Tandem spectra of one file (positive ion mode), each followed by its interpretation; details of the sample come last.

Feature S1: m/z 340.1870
major, above 20% of base peak: m/z 323.1606 [C16H23N2O5+ (loss of NH3)] / 340.1869 [C16H26N3O5+ precursor] / 181.0974 [C9H13N2O2+] / 294.1818 [C15H24N3O3+ (loss of CH2O2)]
moderate, 5-20%: m/z 131.0706 [C6H11O3+] / 277.1552 [C15H21N2O3+ (loss of CH5NO2)] / 165.0660 [C8H9N2O2+] / 164.0707 [C9H10NO2+] / 138.0916 [C8H12NO+] / 296.1608 [C14H22N3O4+ (loss of C2H4O)]
ID: C16H26N3O5+; most likely C16H25N3O5 as [M+H]+. No structure assigned. (p = 0.73). It comes off at 283 s.

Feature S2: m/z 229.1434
major, above 20% of base peak: m/z 229.1435 [C12H21O4+ precursor] / 147.1170 [C11H15+ (loss of CH6O4)] / 165.1276 [C11H17O+ (loss of CH2O2 + H2O)] / 175.1119 [C12H15O+ (loss of 3 H2O)] / 123.1171 [C9H15+]
moderate, 5-20%: m/z 81.0705 [C6H9+] / 157.1013 [C12H13+ (loss of H8O4)] / 105.0704 [C8H9+] / 119.0859 [C9H11+] / 121.1015 [C9H13+]
ID: C12H20O4, [M+H]+: FA 12:2;O2 or an isomer (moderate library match). Compound class: fatty acid. It comes off at 286 s.

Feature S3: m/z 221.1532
major, above 20% of base peak: m/z 221.1537 [C14H21O2+ precursor] / 175.1484 [C13H19+ (loss of CH2O2)] / 161.1327 [C12H17+ (loss of C2H4O2)] / 119.0859 [C9H11+] / 105.0704 [C8H9+] / 203.1436 [C14H19O+ (loss of H2O)] / 133.1015 [C10H13+ (loss of C4H8O2)] / 107.0497 [C7H7O+] / 193.1591 [C13H21O+ (loss of CO)] / 93.0705 [C7H9+]
ID: Composition C14H21O2+; not identified further. (p = 1.00). It comes off at 287 s.

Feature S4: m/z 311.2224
major, above 20% of base peak: m/z 81.0706 [C6H9+] / 275.2008 [C18H27O2+ (loss of 2 H2O)] / 125.0964 [C8H13O+] / 189.1123 [C9H17O4+] / 293.2114 [C18H29O3+ (loss of H2O)] / 107.0860 [C8H11+] / 235.1694 [C15H23O2+ (loss of C3H8O2)] / 97.1017 [C7H13+] / 168.1385 / 95.0861 [C7H11+]
ID: Tentative composition C18H31O4+. (p = 0.78). It comes off at 289 s.

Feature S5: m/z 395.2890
major, above 20% of base peak: m/z 377.2800 [C22H37N2O3+ (loss of H2O)] / 395.2907 [C22H39N2O4+ precursor] / 359.2695 [C22H35N2O2+ (loss of 2 H2O)] / 342.2433 [C22H32NO2+ (loss of 2 H2O + NH3)]
moderate, 5-20%: m/z 271.1694 / 360.2537 [C22H34NO3+ (loss of H2O + NH3)] / 243.1749 / 253.1589 / 81.0706 [C6H9+] / 225.1641
ID: C22H39N2O4+; most likely C22H38N2O4 as [M+H]+. No structure assigned. (p = 0.92). It comes off at 290 s.

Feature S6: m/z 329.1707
major, above 20% of base peak: m/z 154.0500 [C7H8NO3+] / 329.1708 [C15H25N2O6+ precursor] / 283.1654 [C14H23N2O4+ (loss of CH2O2)] / 285.1447 [C13H21N2O5+ (loss of C2H4O)] / 170.0813 [C8H12NO3+]
moderate, 5-20%: m/z 126.0552 [C6H8NO2+] / 124.0760 [C7H10NO+] / 239.1395 [C12H19N2O3+ (loss of C3H6O3)] / 185.1174 [C10H17O3+] / 128.0708 [C6H10NO2+]
ID: Composition C15H25N2O6+; not identified further. (p = 0.99). It comes off at 292 s.

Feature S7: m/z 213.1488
major, above 20% of base peak: m/z 213.1485 [C12H21O3+ precursor] / 97.0654 [C6H9O+] / 195.1385 [C12H19O2+ (loss of H2O)] / 97.1018 [C7H13+] / 125.0964 [C8H13O+ (loss of C4H8O2)]
moderate, 5-20%: m/z 81.0706 [C6H9+] / 93.0705 [C7H9+] / 107.0861 [C8H11+] / 109.1016 [C8H13+] / 83.0862 [C6H11+]
ID: Composition C12H21O3+; not identified further. (p = 1.00). It comes off at 292 s.

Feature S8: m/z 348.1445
major, above 20% of base peak: m/z 295.0966 [C18H15O4+ (loss of 2 H2O + NH3)] / 267.1017 [C17H15O3+ (loss of CH7NO3)]
moderate, 5-20%: m/z 249.0912 [C17H13O2+ (loss of CH9NO4)] / 313.1071 [C18H17O5+ (loss of H2O + NH3)] / 221.0963 [C16H13O+]
minor, below 5%: m/z 225.0911 [C15H13O2+] / 277.0860 / 253.0860
ID: Composition C18H22NO6+; not identified further. (p = 0.99). It comes off at 294 s.

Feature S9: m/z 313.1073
major, above 20% of base peak: m/z 295.0965 [C18H15O4+ (loss of H2O)] / 267.1016 [C17H15O3+ (loss of CH2O2)] / 249.0910 [C17H13O2+ (loss of CH2O2 + H2O)]
moderate, 5-20%: m/z 221.0962 [C16H13O+ (loss of C2H4O4)] / 225.0911 [C15H13O2+ (loss of C3H4O3)] / 253.0859 [C16H13O3+ (loss of C2H4O2)] / 277.0859 [C18H13O3+ (loss of 2 H2O)] / 313.1066 [C18H17O5+ precursor]
minor, below 5%: m/z 207.0805
ID: C18H17O5+; most likely C18H16O5 as [M+H]+. No structure assigned. (p = 0.89). It comes off at 294 s.

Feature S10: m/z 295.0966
major, above 20% of base peak: m/z 295.0967 [C18H15O4+ precursor] / 267.1018 [C17H15O3+ (loss of CO)] / 249.0912 [C17H13O2+ (loss of CH2O2)]
moderate, 5-20%: m/z 221.0963 [C16H13O+ (loss of C2H2O3)] / 277.0861 [C18H13O3+ (loss of H2O)] / 225.0912 [C15H13O2+ (loss of C3H2O2)]
minor, below 5%: m/z 207.0807 [C15H11O+ (loss of C3H4O3)] / 253.0860 [C16H13O3+ (loss of C2H2O)] / 107.0496
ID: Composition C18H15O4+; not identified further. (p = 1.00). It comes off at 294 s.

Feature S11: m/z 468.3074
major, above 20% of base peak: m/z 156.0770 [C6H10N3O2+] / 110.0718 [C5H8N3+] / 468.3080 [C24H42N3O6+ precursor]
minor, below 5%: m/z 95.0610
ID: Composition C24H42N3O6+; not identified further. Likely class: Carboxylic acids and derivatives. (p = 1.00). It comes off at 294 s.

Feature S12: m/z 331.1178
major, above 20% of base peak: m/z 295.0967 [C18H15O4+ (loss of 2 H2O)] / 267.1018 [C17H15O3+ (loss of CH2O2 + H2O)] / 249.0912 [C17H13O2+ (loss of CH6O4)]
moderate, 5-20%: m/z 221.0963 [C16H13O+] / 225.0912 [C15H13O2+] / 253.0861 [C16H13O3+ (loss of C2H6O3)] / 277.0862 [C18H13O3+ (loss of 3 H2O)]
minor, below 5%: m/z 207.0810 / 267.1748
ID: C18H19O6+; most likely C18H18O6 as [M+H]+. No structure assigned. (p = 0.90). It comes off at 295 s.
Possible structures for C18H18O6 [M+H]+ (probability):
  O=C(O)CCc1ccc(O)c(-c2cc(CCC(=O)O)ccc2O)c1: 26%
  O=C(O)CCc1ccc(Oc2cc(CCC(=O)O)ccc2O)cc1: 8%
  other: 66%

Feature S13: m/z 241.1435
major, above 20% of base peak: m/z 205.1226 [C13H17O2+ (loss of 2 H2O)] / 241.1437 [C13H21O4+ precursor] / 187.1120 [C13H15O+ (loss of 3 H2O)] / 121.0652 [C8H9O+] / 159.1171 [C12H15+ (loss of CH6O4)] / 177.1276 [C12H17O+ (loss of CH2O2 + H2O)] / 223.1330 [C13H19O3+ (loss of H2O)] / 169.1014 [C13H13+ (loss of H8O4)] / 81.0706 [C6H9+] / 145.1014 [C11H13+ (loss of C2H8O4)]
ID: C13H21O4+; most likely C13H20O4 as [M+H]+. No structure assigned. (p = 0.80). It comes off at 297 s.

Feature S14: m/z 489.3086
major, above 20% of base peak: m/z 233.1651 [C14H21N2O+] / 261.1601 [C15H21N2O2+] / 86.0971 [C5H12N+] / 120.0812 [C8H10N+] / 116.0711 [C5H10NO2+] / 229.1550 [C11H21N2O3+]
moderate, 5-20%: m/z 374.2442 [C21H32N3O3+]
minor, below 5%: m/z 89.0603 / 133.0862 / 329.2220
ID: C26H41N4O5+; most likely C26H40N4O5 as [M+H]+. No structure assigned. Likely class: Polypeptides. (p = 0.99). It comes off at 299 s.
Possible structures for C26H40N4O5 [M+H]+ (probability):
  CCC(C)C(N)C(=O)NC(Cc1ccccc1)C(=O)NC(C(=O)N1CCCC1C(=O)O)C(C)CC (in silico): 9%
  CCC(C)C(N)C(=O)NC(Cc1ccccc1)C(=O)NC(CC(C)C)C(=O)N1CCCC1C(=O)O (in silico): 3%
  CCC(C)C(NC(=O)C(Cc1ccccc1)NC(=O)C(N)CC(C)C)C(=O)N1CCCC1C(=O)O (in silico): 3%
  other: 85%

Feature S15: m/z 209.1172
major, above 20% of base peak: m/z 111.0444 [C6H7O2+ (loss of C6H10O)] / 163.1117 [C11H15O+ (loss of CH2O2)] / 83.0497 [C5H7O+] / 111.0808 [C7H11O+ (loss of C5H6O2)] / 191.1067 [C12H15O2+ (loss of H2O)] / 181.1223 [C11H17O2+ (loss of CO)] / 209.1172 [C12H17O3+ precursor] / 153.1274 [C10H17O+ (loss of C2O2)] / 145.1012 [C11H13+ (loss of CH2O2 + H2O)] / 135.1169 [C10H15+ (loss of C2H2O3)]
ID: Composition C12H17O3+; not identified further. May be an in-source fragment. (p = 1.00). It comes off at 300 s.

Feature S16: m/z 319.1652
major, above 20% of base peak: m/z 166.0864 [C9H12NO2+] / 148.0758 [C9H10NO+] / 194.0813 [C10H12NO3+] / 273.1598 [C16H21N2O2+ (loss of CH2O2)] / 301.1546 [C17H21N2O3+ (loss of H2O)]
moderate, 5-20%: m/z 319.1646 [C17H23N2O4+ precursor] / 231.1494 [C14H19N2O+ (loss of C3H4O3)] / 291.1703 [C16H23N2O3+ (loss of CO)]
minor, below 5%: m/z 176.0707 [C10H10NO2+] / 259.1443 [C15H19N2O2+ (loss of C2H4O2)]
ID: C17H23N2O4+; most likely C17H22N2O4 as [M+H]+. No structure assigned. (p = 0.95). It comes off at 301 s.

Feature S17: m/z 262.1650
major, above 20% of base peak: m/z 227.1278 [C12H19O4+ (loss of H2O + NH3)] / 191.1068 [C12H15O2+ (loss of H9NO3)] / 181.1224 [C11H17O2+ (loss of CH7NO3)] / 163.1118 [C11H15O+ (loss of CH9NO4)] / 209.1173 [C12H17O3+ (loss of 2 H2O + NH3)] / 111.0444 [C6H7O2+]
moderate, 5-20%: m/z 153.1275 [C10H17O+] / 109.1016 [C8H13+] / 173.0962 [C12H13O+ (loss of H11NO4)] / 135.1169 [C10H15+]
ID: C12H24NO5+; most likely C12H20O5 as [M+NH4]+. No structure assigned. (p = 0.99). It comes off at 301 s.
Possible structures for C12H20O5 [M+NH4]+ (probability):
  4-Oxododecanedioic acid, O=C(O)CCCCCCCC(=O)CCC(=O)O: 30%
  6-Oxododecanedioic acid, O=C(O)CCCCCC(=O)CCCCC(=O)O: 4%
  other: 66%

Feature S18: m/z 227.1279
major, above 20% of base peak: m/z 111.0444 [C6H7O2+] / 181.1223 [C11H17O2+ (loss of CH2O2)] / 163.1117 [C11H15O+ (loss of CH2O2 + H2O)] / 153.1274 [C10H17O+ (loss of C2H2O3)] / 191.1067 [C12H15O2+ (loss of 2 H2O)] / 135.1169 [C10H15+ (loss of C2H4O4)] / 111.0807 [C7H11O+] / 83.0497 [C5H7O+] / 227.1278 [C12H19O4+ precursor] / 145.1013 [C11H13+ (loss of CH6O4)]
ID: Level 3: related to the [M+H]+ ion of 4-Oxododecanedioic acid, O=C(O)CCCCCCCC(=O)CCC(=O)O, with -H2O (-18.0106 Da). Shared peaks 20, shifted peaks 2. That gives C12H19O4+. The scaffold is a hypothesis. May be an in-source fragment of S17. It comes off at 301 s.

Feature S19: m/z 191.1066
major, above 20% of base peak: m/z 163.1118 [C11H15O+ (loss of CO)] / 191.1068 [C12H15O2+ precursor] / 145.1013 [C11H13+ (loss of CH2O2)] / 173.0963 [C12H13O+ (loss of H2O)] / 131.0857 [C10H11+ (loss of C2H4O2)] / 121.1015 [C9H13+ (loss of C3H2O2)]
moderate, 5-20%: m/z 135.1170 [C10H15+ (loss of C2O2)] / 107.0860 [C8H11+ (loss of C4H4O2)] / 93.0704 [C7H9+ (loss of C5H6O2)] / 149.0963 [C10H13O+ (loss of C2H2O)]
ID: Composition C12H15O2+; not identified further. (p = 1.00). It comes off at 301 s.

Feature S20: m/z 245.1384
major, above 20% of base peak: m/z 191.1067 [C12H15O2+ (loss of 3 H2O)] / 181.1223 [C11H17O2+ (loss of CH2O2 + H2O)] / 163.1118 [C11H15O+ (loss of CH6O4)] / 227.1278 [C12H19O4+ (loss of H2O)] / 111.0444 [C6H7O2+] / 153.1275 [C10H17O+ (loss of C2H4O4)] / 209.1173 [C12H17O3+ (loss of 2 H2O)]
moderate, 5-20%: m/z 135.1169 [C10H15+] / 109.1016 [C8H13+] / 173.0962 [C12H13O+ (loss of H8O4)]
ID: C12H21O5+; most likely C12H20O5 as [M+H]+. No structure assigned. (p = 0.98). It comes off at 302 s.
Possible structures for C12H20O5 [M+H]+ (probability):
  4-Oxododecanedioic acid, O=C(O)CCCCCCCC(=O)CCC(=O)O: 18%
  other: 82%

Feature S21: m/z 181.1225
major, above 20% of base peak: m/z 111.0809 [C7H11O+ (loss of C4H6O)] / 181.1225 [C11H17O2+ precursor] / 83.0499 [C5H7O+ (loss of C6H10O)] / 163.1120 [C11H15O+ (loss of H2O)] / 93.0705 [C7H9+ (loss of C4H8O2)] / 121.1016 [C9H13+ (loss of C2H4O2)] / 135.1171 [C10H15+ (loss of CH2O2)] / 79.0549 [C6H7+] / 81.0706 [C6H9+] / 107.0860 [C8H11+ (loss of C3H6O2)]
ID: Composition C11H17O2+; not identified further. (p = 1.00) Co-elutes with S15, which gives this ion as a fragment: possibly formed in the source. It comes off at 302 s.

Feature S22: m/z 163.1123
major, above 20% of base peak: m/z 163.1118 [C11H15O+ precursor] / 93.0705 [C7H9+ (loss of C4H6O)] / 135.1171 [C10H15+ (loss of CO)] / 145.1014 [C11H13+ (loss of H2O)]
moderate, 5-20%: m/z 79.0549 [C6H7+ (loss of C5H8O)] / 107.0860 [C8H11+ (loss of C3H4O)] / 121.1014 [C9H13+ (loss of C2H2O)] / 119.0859 [C9H11+ (loss of C2H4O)] / 81.0705 [C6H9+ (loss of C5H6O)] / 105.0703 [C8H9+ (loss of C3H6O)]
ID: Composition C11H15O+; not identified further. (p = 1.00) Possibly an in-source product of S17. It comes off at 302 s.

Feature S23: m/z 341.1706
major, above 20% of base peak: m/z 182.0815 [C9H12NO3+] / 341.1704 [C16H25N2O6+ precursor] / 166.0865 [C9H12NO2+] / 295.1652 [C15H23N2O4+ (loss of CH2O2)]
moderate, 5-20%: m/z 140.0708 [C7H10NO2+] / 86.0971 [C5H12N+] / 164.0708 [C9H10NO2+] / 154.0864 [C8H12NO2+] / 126.0553 [C6H8NO2+] / 297.1445 [C14H21N2O5+ (loss of C2H4O)]
ID: Composition C16H25N2O6+; not identified further. Likely class: Carboxylic acids and derivatives. (p = 0.99). It comes off at 303 s.

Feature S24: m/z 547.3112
major, above 20% of base peak: m/z 178.0865 [C10H12NO2+] / 291.1709 [C16H23N2O3+] / 319.1658 [C17H23N2O4+] / 86.0971 [C5H12N+] / 116.0710 [C5H10NO2+]
moderate, 5-20%: m/z 178.1222 [C11H16NO+] / 229.1549 [C11H21N2O3+] / 291.2064 [C17H27N2O2+]
minor, below 5%: m/z 132.0809 / 319.2008
ID: C28H43N4O7+; most likely C28H42N4O7 as [M+H]+. No structure assigned. (p = 0.94). It comes off at 305 s.

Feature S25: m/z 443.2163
major, above 20% of base peak: m/z 177.0549 [C10H9O3+] / 267.1706 [C14H23N2O3+] / 145.0287 [C9H5O2+]
moderate, 5-20%: m/z 250.1440 [C14H20NO3+]
minor, below 5%: m/z 333.0900 / 137.0599 / 117.0339 [C8H5O+]
ID: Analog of Diferuloyl putrescine (COc1cc(C=CC(=O)NCCCCNC(=O)C=Cc2ccc(O)c(OC)c2)ccc1O); mass difference +2.0157, +H2. (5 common, 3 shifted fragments) Ion C24H31N2O6+, neutral C24H30N2O6. Most simply two more hydrogens (a reduced form), position undetermined. Treat the relationship as a lead only. It comes off at 305 s.

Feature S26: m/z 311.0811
major, above 20% of base peak: m/z 311.0809 [C12H15N4O4S+ precursor] / 156.0769 [C6H10N3O2+ from *Nc1cc(OC)nc(OC)n1] / 156.0115 [C6H6NO2S+ from *S(=O)(=O)c1ccc(N)cc1] / 108.0448 [C6H6NO+]
moderate, 5-20%: m/z 245.1034 [C12H13N4O2+ (loss of H2O2S)] / 92.0500 [C6H6N+ from *c1ccc(N)cc1] / 218.0231 [C6H8N3O4S+ from *S(=O)(=O)Nc1cc(OC)nc(OC)n1]
minor, below 5%: m/z 155.0690 / 230.0797 / 173.0585
ID: [M+H]+ of Sulfadimethoxine (C12H14N4O4S); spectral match. COc1cc(NS(=O)(=O)c2ccc(N)cc2)nc(OC)n1. (Benzenoids > Benzene and substituted derivatives). It comes off at 310 s.

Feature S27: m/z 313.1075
major, above 20% of base peak: m/z 295.0966 [C18H15O4+ (loss of H2O)] / 277.0862 [C18H13O3+ (loss of 2 H2O)] / 107.0496 [C7H7O+] / 249.0912 [C17H13O2+ (loss of CH2O2 + H2O)]
moderate, 5-20%: m/z 231.0805 [C17H11O+ (loss of CH6O4)] / 259.0755 [C18H11O2+ (loss of 3 H2O)] / 221.0963 [C16H13O+ (loss of C2H4O4)] / 313.1070 [C18H17O5+ precursor]
minor, below 5%: m/z 219.0812 [C16H11O+ (loss of C2H6O4)] / 145.0650 [C10H9O+]
ID: Composition C18H17O5+; not identified further. (p = 1.00). It comes off at 314 s.

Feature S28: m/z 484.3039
major, above 20% of base peak: m/z 484.3029 [C24H42N3O7+ precursor] / 110.0718 [C5H8N3+] / 156.0771 [C6H10N3O2+]
moderate, 5-20%: m/z 438.2968 [C23H40N3O5+ (loss of CH2O2)]
minor, below 5%: m/z 466.2924 [C24H40N3O6+ (loss of H2O)] / 95.0609 [C5H7N2+] / 157.1226 / 112.0874 [C5H10N3+] / 83.0611 [C4H7N2+] / 93.0705
ID: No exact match. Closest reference: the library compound, CCCCCCCCCCCC(=O)NC(Cc1c[nH]cn1)C(=O)O ([M+H]+ 338.2438), shifted by +146.0579 (+C6H10O4). 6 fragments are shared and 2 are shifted. So [M+H]+ of C24H41N3O7. Treat the relationship as a lead only. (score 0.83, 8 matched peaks). It comes off at 315 s.

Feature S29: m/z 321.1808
major, above 20% of base peak: m/z 168.1021 [C9H14NO2+] / 150.0916 [C9H12NO+] / 178.0864 [C10H12NO2+] / 108.0813 [C7H10N+] / 275.1756 [C16H23N2O2+ (loss of CH2O2)] / 126.0917 [C7H12NO+] / 303.1707 [C17H23N2O3+ (loss of H2O)] / 196.0971 [C10H14NO3+]
moderate, 5-20%: m/z 136.0759 [C8H10NO+] / 83.0862 [C6H11+]
ID: C17H25N2O4+; most likely C17H24N2O4 as [M+H]+. No structure assigned. (p = 0.92). It comes off at 315 s.

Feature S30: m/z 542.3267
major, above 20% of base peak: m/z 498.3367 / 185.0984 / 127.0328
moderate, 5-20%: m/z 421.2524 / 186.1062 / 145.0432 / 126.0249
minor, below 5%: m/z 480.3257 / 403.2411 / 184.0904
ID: Unknown. It comes off at 316 s.

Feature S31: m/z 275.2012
major, above 20% of base peak: m/z 275.2002 [C18H27O2+ precursor] / 95.0862 [C7H11+] / 105.0704 [C8H9+] / 133.1014 [C10H13+] / 121.1016 [C9H13+] / 147.1171 [C11H15+] / 119.0860 [C9H11+]
moderate, 5-20%: m/z 107.0860 [C8H11+] / 257.1898 [C18H25O+ (loss of H2O)] / 91.0548 [C7H7+]
ID: Composition C18H27O2+; not identified further. Likely class: Fatty Acyls. (p = 1.00). It comes off at 321 s.

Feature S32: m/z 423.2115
major, above 20% of base peak: m/z 264.1233 [C14H18NO4+]
moderate, 5-20%: m/z 423.2116 [C21H31N2O7+ precursor] / 120.0811 [C8H10N+]
minor, below 5%: m/z 130.0654 [C9H8N+] / 119.0734 / 377.2072 / 117.0549
ID: C21H31N2O7+; most likely C21H30N2O7 as [M+H]+. No structure assigned. Likely class: Carboxylic acids and derivatives. (p = 0.95). It comes off at 322 s.
Possible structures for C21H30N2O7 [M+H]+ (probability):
  CC(C)CC(NC(=O)C(Cc1ccccc1)NC(CCCC(=O)O)C(=O)O)C(=O)O (in silico): 10%
  CCC(C)C(NC(=O)C(Cc1ccccc1)NC(CCCC(=O)O)C(=O)O)C(=O)O (in silico): 4%
  other: 86%

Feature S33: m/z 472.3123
major, above 20% of base peak: m/z 103.0395 [C4H7O3+] / 147.0653 [C6H11O4+]
moderate, 5-20%: m/z 205.1072 [C9H17O5+] / 119.0706 [C5H11O3+] / 87.0447 [C4H7O2+]
minor, below 5%: m/z 107.0708 [C4H11O3+]
ID: C21H46NO10+; most likely C21H42O10 as [M+NH4]+. No structure assigned. Likely class: Carboxylic acids and derivatives. (p = 0.98). It comes off at 323 s.

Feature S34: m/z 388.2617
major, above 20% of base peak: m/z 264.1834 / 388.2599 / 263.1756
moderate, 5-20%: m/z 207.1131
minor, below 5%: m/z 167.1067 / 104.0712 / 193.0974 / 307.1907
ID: No annotation. It comes off at 323 s.

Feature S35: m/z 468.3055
major, above 20% of base peak: m/z 468.3078 [C24H42N3O6+ precursor] / 156.0770 [C6H10N3O2+] / 110.0718 [C5H8N3+]
moderate, 5-20%: m/z 422.3016 [C23H40N3O4+ (loss of CH2O2)]
minor, below 5%: m/z 95.0609 [C5H7N2+] / 109.1017 [C8H13+] / 83.0610 / 81.0706 / 112.0875
ID: C24H42N3O6+; most likely C24H41N3O6 as [M+H]+. No structure assigned. Likely class: Carboxylic acids and derivatives. (p = 0.95). It comes off at 324 s.

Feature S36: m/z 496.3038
major, above 20% of base peak: m/z 184.0735 [C5H15NO4P+] / 104.1075 [C5H14NO+]
moderate, 5-20%: m/z 86.0971 [C5H12N+] / 125.0001 [C2H6O4P+] / 478.2932 [C23H45NO7P+ (loss of H2O)]
ID: [M+H]+ of PC 15:0, C23H46NO8P. (p = 0.95). It comes off at 326 s.

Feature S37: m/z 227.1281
major, above 20% of base peak: m/z 227.1279 [C12H19O4+ precursor] / 163.1118 [C11H15O+ (loss of CH2O2 + H2O)] / 135.1170 [C10H15+ (loss of C2H4O4)] / 145.1013 [C11H13+ (loss of CH6O4)] / 95.0861 [C7H11+]
moderate, 5-20%: m/z 181.1224 [C11H17O2+ (loss of CH2O2)] / 107.0860 [C8H11+] / 93.0704 [C7H9+] / 121.1015 [C9H13+] / 81.0705 [C6H9+]
ID: Composition C12H19O4+; not identified further. (p = 1.00). It comes off at 335 s.

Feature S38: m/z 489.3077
major, above 20% of base peak: m/z 233.1651 [C14H21N2O+] / 261.1600 [C15H21N2O2+] / 86.0971 [C5H12N+] / 120.0811 [C8H10N+] / 116.0711 [C5H10NO2+] / 229.1550 [C11H21N2O3+]
moderate, 5-20%: m/z 374.2442 [C21H32N3O3+]
minor, below 5%: m/z 329.2226
ID: C26H41N4O5+; most likely C26H40N4O5 as [M+H]+. No structure assigned. Likely class: Polypeptides. (p = 0.99). It comes off at 336 s.
Possible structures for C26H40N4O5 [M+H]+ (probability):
  CCC(C)C(N)C(=O)NC(Cc1ccccc1)C(=O)NC(C(=O)N1CCCC1C(=O)O)C(C)CC (in silico): 9%
  CCC(C)C(N)C(=O)NC(Cc1ccccc1)C(=O)NC(CC(C)C)C(=O)N1CCCC1C(=O)O (in silico): 3%
  CCC(C)C(NC(=O)C(Cc1ccccc1)NC(=O)C(N)CC(C)C)C(=O)N1CCCC1C(=O)O (in silico): 3%
  other: 85%

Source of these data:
Species: Mus musculus
Instrument: Q Exactive
Preparation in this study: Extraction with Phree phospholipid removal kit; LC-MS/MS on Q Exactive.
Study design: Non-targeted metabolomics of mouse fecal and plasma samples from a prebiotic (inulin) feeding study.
Treatment: inulin prebiotic
Extract: Phree phospholipid removal kit
Material: feces
Data set: Plasma and Fecal Samples
MassIVE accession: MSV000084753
